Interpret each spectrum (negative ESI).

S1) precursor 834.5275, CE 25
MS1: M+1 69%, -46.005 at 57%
Intense | 283.265 [C18H35O2-]; 747.498
Moderate | 152.995 [C3H6O5P-]; 197.235; 303.233 [C20H31O2-]; 303.713; 419.259 [C28H35O3-]; 476.184 [C24H31NO7P-]; 645.033; 667.013; 834.537 [precursor]
What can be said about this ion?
Ion formula C46H77NO10P-; adduct and structure open. (p = 1.00). Observed at 1268 s.

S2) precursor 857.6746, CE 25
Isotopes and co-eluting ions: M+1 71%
Intense | 797.656 [C46H90N2O6P- (C2H4O2 lost)]
Moderate | 168.043 [C4H11NO4P-]; 301.236
Faint | 173.826; 301.203; 328.233; 329.085; 398.226
Identity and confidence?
Level 3: SM 42:2;O2 | C47H93N2O6P | [M+HCOO]-. Observed at 1269 s.

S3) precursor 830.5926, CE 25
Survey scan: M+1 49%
Intense | 279.232 [C18H31O2-]; 770.569 [C43H81NO8P- (C2H4O2 lost)]
Moderate | 283.265; 301.219
Faint | 103.128; 254.900; 255.233 [C16H31O2-]; 281.248 [C18H33O2-]; 363.437; 508.340 [C25H51NO7P-]
Annotation?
Head-group and chain ions give phosphatidylcholine: PC 18:0_18:2, C44H84NO8P, [M+HCOO]-. Observed at 1269 s.

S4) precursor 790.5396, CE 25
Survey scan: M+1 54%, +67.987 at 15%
Intense | 283.269; 327.233 [C22H31O2-]; 790.536 [precursor]
Moderate | 130.882; 230.161; 255.233 [C16H31O2-]; 480.311 [C30H42NO4-]; 554.333
Which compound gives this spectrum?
C45H77NO8P-; most likely C45H78NO8P as [M-H]-. No structure assigned. Likely class: Glycerophospholipids. (p = 0.96). Observed at 1269 s.

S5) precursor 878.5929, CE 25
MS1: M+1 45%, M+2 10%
Intense | 283.266; 327.233 [C22H31O2-]; 818.571 [C47H81NO8P- (C2H4O2 lost)]
Moderate | 76.954; 110.939; 384.808; 465.507; 866.622
Identity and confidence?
phosphatidylcholine; PC 18:0_22:6; C48H84NO8P; [M+HCOO]-. Observed at 1270 s.

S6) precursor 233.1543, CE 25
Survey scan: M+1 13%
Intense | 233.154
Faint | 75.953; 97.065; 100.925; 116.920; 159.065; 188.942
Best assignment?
No annotation. Observed at 1270 s.

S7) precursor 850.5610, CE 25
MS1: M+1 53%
Intense | 255.233 [C16H31O2-]; 327.233 [C22H31O2-]; 790.538 [C45H77NO8P- (C2H4O2 lost)]
Moderate | 283.243 [C21H31-]; 480.309 [C23H47NO7P-]
Faint | 110.942; 119.854; 168.042 [C4H11NO4P-]; 381.042; 721.083
Annotation?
Head-group and chain ions give phosphatidylcholine: PC 16:0_22:6, C46H80NO8P, [M+HCOO]-. Observed at 1270 s.

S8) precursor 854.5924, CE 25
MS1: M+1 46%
Intense | 303.233 [C20H31O2-]; 794.568 [C45H81NO8P- (C2H4O2 lost)]
Moderate | 283.264 [C18H35O2-]
Faint | 105.082; 218.138; 224.285; 247.198; 259.243 [C19H31-]; 365.188 [C20H30O4P-]; 487.247 [C24H40O8P-]; 677.381
Which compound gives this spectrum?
[M+HCOO]- of PC 18:0_20:4, C46H84NO8P (rule-based lipid annotation). Observed at 1271 s.

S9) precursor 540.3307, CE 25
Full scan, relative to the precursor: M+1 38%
Intense | 229.138; 255.232 [C16H31O2-]; 480.310 [C23H47NO7P- (C2H4O2 lost)]
Moderate | 79.989; 106.065 [C7H8N-]; 301.227; 398.328 [C23H44NO4- (C2H7O5P lost)]; 465.741
What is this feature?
LPC 16:0, C24H50NO7P, [M+HCOO]-; lysophosphatidylcholine by its class-specific fragments. Observed at 1271 s.

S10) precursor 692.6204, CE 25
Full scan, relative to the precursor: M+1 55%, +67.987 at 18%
Intense | 646.612 [C42H80NO3- (CH2O2 lost)]
Moderate | 390.373 [C26H48NO-]
Faint | 102.077; 231.098; 363.096; 487.940; 605.660; 622.159; 640.960
Which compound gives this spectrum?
Ion formula C43H82NO5-; adduct and structure open. (p = 0.93). Observed at 1272 s.

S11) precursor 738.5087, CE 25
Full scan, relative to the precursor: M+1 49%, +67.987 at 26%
Intense | 303.233 [C20H31O2-]
Moderate | 75.925; 96.968; 97.058; 122.017; 168.089; 255.232; 277.721; 301.204 [C19H27NO2-•]; 301.238 [C17H33O4-]; 650.253; 738.510 [precursor]
Identity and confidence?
C41H73NO8P-; most likely C41H74NO8P as [M-H]-. No structure assigned. Likely class: Glycerophospholipids. (p = 0.94). Observed at 1272 s.

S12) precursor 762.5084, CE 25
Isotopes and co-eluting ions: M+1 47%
Intense | 255.233 [C16H31O2-]; 327.232 [C22H31O2-]; 762.510 [precursor]
Moderate | 112.985; 283.242; 327.271; 452.278 [C21H43NO7P-]
Faint | 143.162; 144.911; 463.033; 715.063; 739.115
Which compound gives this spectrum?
C43H73NO8P-; most likely C43H74NO8P as [M-H]-. No structure assigned. Likely class: Glycerophospholipids. (p = 0.98). Observed at 1275 s.

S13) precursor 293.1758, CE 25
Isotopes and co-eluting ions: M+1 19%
Intense | 221.154 [C14H21O2- (C3H4O2 lost)]; 236.105 [C13H16O4-•]; 293.177 [precursor]
Moderate | 220.146 [C14H20O2-•]
Faint | 179.127; 186.805; 193.159 [C13H21O- (C4H4O3 lost)]; 282.812; 284.823
What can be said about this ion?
C17H25O4-; most likely C17H26O4 as [M-H]-. No structure assigned. (p = 0.97). Observed at 1275 s.
Structure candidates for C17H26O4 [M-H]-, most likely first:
  36% CC(C)(C)C1=CC(O)(CCC(=O)O)C=C(C(C)(C)C)C1=O
  4% CCOC(=O)C1=CC(O)(C(C)(C)C)C(=O)C(C(C)(C)C)=C1
  4% (3,5-ditert-butyl-4-hydroxyphenyl) 3-hydroxypropanoate, CC(C)(C)c1cc(OC(=O)CCO)cc(C(C)(C)C)c1O
  56% not listed

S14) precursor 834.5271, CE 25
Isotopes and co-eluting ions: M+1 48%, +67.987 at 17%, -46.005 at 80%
Intense | 283.264 [C18H35O2-]; 747.492
Moderate | 78.958; 152.995 [C3H6O5P-]; 221.819; 303.233 [C20H31O2-]; 419.257 [C21H40O6P-]; 437.267 [C21H42O7P-]; 639.448; 718.438 [C44H63O6P-•]
What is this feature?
Ion formula C46H77NO10P-; adduct and structure open. Likely class: Glycerophospholipids. (p = 1.00). Observed at 1276 s.

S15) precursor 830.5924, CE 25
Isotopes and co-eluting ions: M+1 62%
Intense | 279.232 [C18H31O2-]; 770.569 [C43H81NO8P- (C2H4O2 lost)]
Moderate | 283.264 [C18H35O2-]
Faint | 230.147; 281.248 [C18H33O2-]; 301.221; 403.905; 508.340 [C25H51NO7P-]; 704.250
What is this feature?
phosphatidylcholine; PC 18:0_18:2; C44H84NO8P; [M+HCOO]-. Observed at 1276 s.

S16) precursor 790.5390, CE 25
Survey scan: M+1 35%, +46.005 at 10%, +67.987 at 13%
Intense | 283.264 [C18H35O2-]; 327.233 [C22H31O2-]
Moderate | 138.911; 255.233 [C16H31O2-]; 301.215; 315.266; 410.399; 480.307; 531.819
What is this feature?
[M-H]- of PE 40:6, C45H78NO8P. (p = 0.92). Observed at 1277 s.

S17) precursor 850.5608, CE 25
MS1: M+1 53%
Intense | 255.233 [C16H31O2-]; 327.233 [C22H31O2-]; 790.538 [C45H77NO8P- (C2H4O2 lost)]
Moderate | 283.243 [C21H31-]; 480.310
Faint | 229.195 [C17H25-]; 303.232 [C20H31O2-]
Identity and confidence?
phosphatidylcholine; PC 16:0_22:6; C46H80NO8P; [M+HCOO]-. Observed at 1278 s.

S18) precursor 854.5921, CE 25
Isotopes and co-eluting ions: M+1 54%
Intense | 303.232 [C20H31O2-]; 794.569 [C45H81NO8P- (C2H4O2 lost)]
Moderate | 283.265
Faint | 117.895; 259.242; 281.105; 301.239 [C17H33O4-]; 314.175 [C19H24NO3-]; 351.875; 508.341 [C25H51NO7P-]; 630.570; 724.491 [C40H71NO8P- (C7H14O2 lost)]
Identity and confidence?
Level 3: PC 18:0_20:4 | C46H84NO8P | [M+HCOO]-. Observed at 1278 s.

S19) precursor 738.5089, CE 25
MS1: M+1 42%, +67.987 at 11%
Intense | 303.233 [C20H31O2-]
Moderate | 243.056; 255.233 [C16H31O2-]; 279.231; 301.201 [C16H29O5-]; 301.238 [C17H33O4-]; 322.795; 352.894; 430.364; 535.950; 688.841; 738.504 [precursor]
Annotation?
C41H73NO8P-; most likely C41H74NO8P as [M-H]-. No structure assigned. Likely class: Glycerophospholipids. (p = 0.95). Observed at 1279 s.

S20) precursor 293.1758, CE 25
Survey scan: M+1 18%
Intense | 221.154 [C14H21O2- (C3H4O2 lost)]; 236.105 [C13H16O4-•]; 293.177 [precursor]
Moderate | 193.159 [C13H21O- (C4H4O3 lost)]; 220.147 [C14H20O2-•]
Faint | 230.018; 249.185 [C16H25O2- (CO2 lost)]
What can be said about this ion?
C17H25O4-; most likely C17H26O4 as [M-H]-. No structure assigned. (p = 0.98). Observed at 1282 s.
Structure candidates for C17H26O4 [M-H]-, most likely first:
  36% CC(C)(C)C1=CC(O)(CCC(=O)O)C=C(C(C)(C)C)C1=O
  4% CCOC(=O)C1=CC(O)(C(C)(C)C)C(=O)C(C(C)(C)C)=C1
  4% (3,5-ditert-butyl-4-hydroxyphenyl) 3-hydroxypropanoate, CC(C)(C)c1cc(OC(=O)CCO)cc(C(C)(C)C)c1O
  56% not listed

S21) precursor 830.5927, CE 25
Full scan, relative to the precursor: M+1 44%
Intense | 279.233 [C18H31O2-]; 770.571 [C43H81NO8P- (C2H4O2 lost)]
Moderate | 281.247; 283.263 [C18H35O2-]
Faint | 110.950; 197.232; 301.224; 719.665
Annotation?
Fragments are those of a phosphatidylcholine. Mass fits PC 36:2, C44H84NO8P, as [M+HCOO]-. Observed at 1283 s.

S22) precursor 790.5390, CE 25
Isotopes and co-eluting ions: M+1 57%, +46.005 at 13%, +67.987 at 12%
Intense | 283.265 [C18H35O2-]; 301.217 [C20H29O2-]; 327.234
Moderate | 127.104; 160.882; 165.877; 255.233 [C16H31O2-]; 480.307; 499.311; 593.550 [C38H73O4- (C7H4NO4P lost)]; 790.541 [precursor]
Which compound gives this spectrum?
[M-H]- of PE 40:6, C45H78NO8P. (p = 0.91). Observed at 1284 s.

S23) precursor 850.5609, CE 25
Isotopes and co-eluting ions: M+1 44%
Intense | 255.233 [C16H31O2-]; 327.233 [C22H31O2-]; 790.538 [C45H77NO8P- (C2H4O2 lost)]
Moderate | 229.200; 283.243 [C21H31-]; 480.310
Faint | 301.223; 306.335; 346.754
What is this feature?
Level 3: PC 16:0_22:6 | C46H80NO8P | [M+HCOO]-. Observed at 1285 s.

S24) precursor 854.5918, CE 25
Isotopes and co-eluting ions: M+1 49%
Intense | 303.233 [C20H31O2-]; 794.569 [C45H81NO8P- (C2H4O2 lost)]
Moderate | 168.053; 197.230; 283.263 [C18H35O2-]; 301.222; 524.437
Which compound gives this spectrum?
phosphatidylcholine; PC 18:0_20:4; C46H84NO8P; [M+HCOO]-. Observed at 1285 s.

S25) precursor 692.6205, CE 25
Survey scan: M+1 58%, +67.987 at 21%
Intense | 646.614 [C42H80NO3- (CH2O2 lost)]
Moderate | 139.104; 180.155; 197.870; 230.241
Which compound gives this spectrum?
Ion formula C43H82NO5-; adduct and structure open. Likely class: Sphingolipids. (p = 0.96). Observed at 1286 s.

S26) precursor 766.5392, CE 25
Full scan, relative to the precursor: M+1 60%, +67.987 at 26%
Intense | 303.233 [C20H31O2-]
Moderate | 283.265 [C18H35O2-]; 766.540 [precursor]
Faint | 291.052; 480.308 [C23H47NO7P-]; 698.723
Annotation?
[M-H]- of PE 38:4, C43H78NO8P. (p = 0.96). Observed at 1288 s.

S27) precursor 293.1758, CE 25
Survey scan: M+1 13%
Intense | 221.154 [C14H21O2- (C3H4O2 lost)]; 236.105 [C13H16O4-•]; 293.177 [precursor]
Moderate | 193.159 [C13H21O- (C4H4O3 lost)]; 220.146 [C14H20O2-•]
Annotation?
C17H25O4-; most likely C17H26O4 as [M-H]-. No structure assigned. (p = 0.98). Observed at 1289 s.
Structure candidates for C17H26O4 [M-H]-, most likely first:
  37% CC(C)(C)C1=CC(O)(CCC(=O)O)C=C(C(C)(C)C)C1=O
  4% CCOC(=O)C1=CC(O)(C(C)(C)C)C(=O)C(C(C)(C)C)=C1
  4% (3,5-ditert-butyl-4-hydroxyphenyl) 3-hydroxypropanoate, CC(C)(C)c1cc(OC(=O)CCO)cc(C(C)(C)C)c1O
  55% not listed

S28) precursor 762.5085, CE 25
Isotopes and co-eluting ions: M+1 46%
Intense | 255.233 [C16H31O2-]; 327.234 [C22H31O2-]
Moderate | 112.984; 148.024 [C4H6NO5-]; 231.839; 283.244 [C21H31-]; 301.228; 449.488; 452.278 [C21H43NO7P-]; 593.628; 737.640; 762.509 [precursor]
Annotation?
C43H73NO8P-; most likely C43H74NO8P as [M-H]-. No structure assigned. (p = 0.96). Observed at 1289 s.

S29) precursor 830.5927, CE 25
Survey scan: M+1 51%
Intense | 279.233 [C18H31O2-]; 770.568 [C43H81NO8P- (C2H4O2 lost)]
Moderate | 281.249 [C18H33O2-]; 283.263 [C18H35O2-]; 301.213
Faint | 182.875; 414.425; 494.284
What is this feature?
PC 18:0_18:2, C44H84NO8P, [M+HCOO]-; phosphatidylcholine by its class-specific fragments. Observed at 1291 s.

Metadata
Species: Mus musculus
Mass spectrometer: Thermo Q Exactive Plus Orbitrap
Genotype: wild type
Method: negative mode, reversed phase C18
Material: liver
Treatment: 24 h fasting, no NAC
Run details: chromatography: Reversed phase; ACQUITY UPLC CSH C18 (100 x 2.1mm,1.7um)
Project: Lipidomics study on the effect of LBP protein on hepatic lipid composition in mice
